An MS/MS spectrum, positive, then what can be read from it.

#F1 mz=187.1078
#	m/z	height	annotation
1	72.0790	13
2	82.0651	100	C5H8N+
3	83.0491	5	C5H7O+
4	84.0790	13
5	84.9505	8
6	108.0798	6	C7H10N+ (loss of CH5NO3)
7	110.0698	6
8	128.0694	87	C6H10NO2+ (loss of C2H5NO)
9	165.0166	5
Result: Ion formula C8H15N2O3+; adduct and structure open. Class: Carboxylic acids and derivatives. RT 0.3 min.
Structure candidates for C8H14N2O3 [M+H]+, most likely first: 2-acetamido-6-aminohex-4-enoic acid, CC(=O)NC(CC=CCN)C(=O)O (0.24) | CC(=O)NCC=CCC(N)C(=O)O (in silico) (0.03) | none of these (0.73)

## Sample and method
Source: Acinonyx jubatus
Acquired on: maXis
Sample: treatment: diet transition phase 1; extract: 50% methanol; method: C18 UHPLC, maXis Q-TOF, positive mode; material: feces
Study: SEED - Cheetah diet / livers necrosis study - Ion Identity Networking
